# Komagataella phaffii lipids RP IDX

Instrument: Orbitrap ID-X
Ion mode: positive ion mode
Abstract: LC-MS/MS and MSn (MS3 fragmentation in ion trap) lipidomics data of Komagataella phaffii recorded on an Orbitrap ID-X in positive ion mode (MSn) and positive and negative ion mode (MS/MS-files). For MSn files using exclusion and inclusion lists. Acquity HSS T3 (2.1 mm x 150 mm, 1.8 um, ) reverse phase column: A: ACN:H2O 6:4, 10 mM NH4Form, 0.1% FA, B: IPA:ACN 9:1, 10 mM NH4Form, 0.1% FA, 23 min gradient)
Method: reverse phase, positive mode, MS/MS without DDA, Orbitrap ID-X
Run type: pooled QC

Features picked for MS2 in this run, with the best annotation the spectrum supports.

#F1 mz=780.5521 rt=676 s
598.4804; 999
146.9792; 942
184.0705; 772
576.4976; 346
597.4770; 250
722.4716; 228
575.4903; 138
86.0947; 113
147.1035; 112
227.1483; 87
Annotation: Ion C42H80NNaO8P+, likely [M+Na]+ of C42H80NO8P; structure open. Another ion of the same compound would help confirm this. Confidence 0.92.
Fragment ions: m/z 722.4716 C38H70NNaO8P+ (C4H10 lost); m/z 576.4976 C36H66NO4+; m/z 147.1035 C10H13N+•

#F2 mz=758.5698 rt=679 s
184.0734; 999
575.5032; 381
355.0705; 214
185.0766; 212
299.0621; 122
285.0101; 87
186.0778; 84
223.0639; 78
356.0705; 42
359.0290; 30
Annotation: Level 3: PC 34:2 | C42H80NO8P | [M+H]+.
Fragment ions: m/z 575.5032 C37H67O4+ (C5H14NO4P lost); m/z 184.0734 C5H15NO4P+

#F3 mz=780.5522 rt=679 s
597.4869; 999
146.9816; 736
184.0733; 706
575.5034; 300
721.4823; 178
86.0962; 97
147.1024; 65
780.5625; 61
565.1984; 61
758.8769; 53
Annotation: Ion C42H80NNaO8P+, likely [M+Na]+ of C42H80NO8P; structure open. Confidence 0.95.
Fragment ions: m/z 597.4869 C39H65O4+ (C3H15NNaO4P lost); m/z 575.5034 C37H67O4+; m/z 146.9816 C2H5NaO4P+; m/z 86.0962 C5H12N+

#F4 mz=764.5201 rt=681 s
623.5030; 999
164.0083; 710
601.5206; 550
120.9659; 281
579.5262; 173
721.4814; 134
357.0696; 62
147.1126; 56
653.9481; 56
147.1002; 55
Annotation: Ion C41H76NNaO8P+, likely [M+Na]+ of C41H76NO8P; structure open. Likely class: Glycerophospholipids. Confidence 0.97.
Fragment ions: m/z 623.5030 C37H70NO4P+•; m/z 164.0083 C2H8NNaO4P+

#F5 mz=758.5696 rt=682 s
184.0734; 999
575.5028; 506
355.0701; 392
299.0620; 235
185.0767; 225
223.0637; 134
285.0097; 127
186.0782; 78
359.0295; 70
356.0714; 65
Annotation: Lipid: PC 34:2 (C42H80NO8P, [M+H]+).
Fragment ions: m/z 575.5028 C37H67O4+ (C5H14NO4P lost); m/z 184.0734 C5H15NO4P+

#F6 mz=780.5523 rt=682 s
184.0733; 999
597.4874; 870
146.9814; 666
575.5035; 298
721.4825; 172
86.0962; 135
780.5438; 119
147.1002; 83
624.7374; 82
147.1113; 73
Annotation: Composition C42H80NNaO8P+; not identified further. Confidence 0.99.
Fragment ions: m/z 780.5438 C42H80NNaO8P+ precursor; m/z 597.4874 C39H65O4+ (C3H15NNaO4P lost); m/z 575.5035 C37H67O4+; m/z 146.9814 C2H5NaO4P+; m/z 86.0962 C5H12N+

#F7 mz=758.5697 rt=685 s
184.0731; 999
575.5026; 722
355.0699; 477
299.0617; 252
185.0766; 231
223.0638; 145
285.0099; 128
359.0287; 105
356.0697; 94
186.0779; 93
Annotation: phosphatidylcholine; PC 34:2; C42H80NO8P; [M+H]+.
Fragment ions: m/z 575.5026 C37H67O4+ (C5H14NO4P lost); m/z 184.0731 C5H15NO4P+

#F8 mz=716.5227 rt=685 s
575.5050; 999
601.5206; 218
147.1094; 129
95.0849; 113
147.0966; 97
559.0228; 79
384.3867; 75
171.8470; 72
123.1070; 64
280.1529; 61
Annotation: PE 34:2, C39H74NO8P, [M+H]+; phosphatidylethanolamine by its class-specific fragments. Sum composition; the individual chains are not resolved.
Fragment ions: m/z 280.1529 C15H22NO4+; m/z 95.0849 C7H11+

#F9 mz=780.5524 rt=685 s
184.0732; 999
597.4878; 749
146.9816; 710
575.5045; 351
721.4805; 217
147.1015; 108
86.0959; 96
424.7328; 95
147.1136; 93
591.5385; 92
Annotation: Composition C42H80NNaO8P+; not identified further. Confidence 0.99.
Fragment ions: m/z 597.4878 C39H65O4+ (C3H15NNaO4P lost); m/z 575.5045 C40H65NO+•; m/z 147.1015 C7H15O3+; m/z 146.9816 C2H5NaO4P+; m/z 86.0959 C5H12N+

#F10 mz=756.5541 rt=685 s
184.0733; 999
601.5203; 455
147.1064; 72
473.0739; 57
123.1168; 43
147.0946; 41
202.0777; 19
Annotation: phosphatidylcholine; PC 34:3; C42H78NO8P; [M+H]+.
Fragment ions: m/z 184.0733 C5H15NO4P+; m/z 123.1168 C9H15+

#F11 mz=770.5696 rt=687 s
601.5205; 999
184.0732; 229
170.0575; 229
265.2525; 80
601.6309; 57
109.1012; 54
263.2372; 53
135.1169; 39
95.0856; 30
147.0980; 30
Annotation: [M+H]+ of PE 38:3, C43H80NO8P. Confidence 0.97.
Fragment ions: m/z 601.5205 C42H67NO+•; m/z 265.2525 C18H33O+; m/z 263.2372 C18H31O+; m/z 184.0732 C5H15NO4P+; m/z 170.0575 C4H13NO4P+; m/z 109.1012 C8H13+

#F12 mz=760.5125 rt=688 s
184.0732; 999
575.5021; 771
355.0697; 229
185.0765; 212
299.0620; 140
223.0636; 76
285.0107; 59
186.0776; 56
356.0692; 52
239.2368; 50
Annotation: Lipid: PS 34:2 (C40H74NO10P, [M+H]+).
Fragment ions: m/z 575.5021 C37H67O4+ (C3H8NO6P lost); m/z 239.2368 C16H31O+
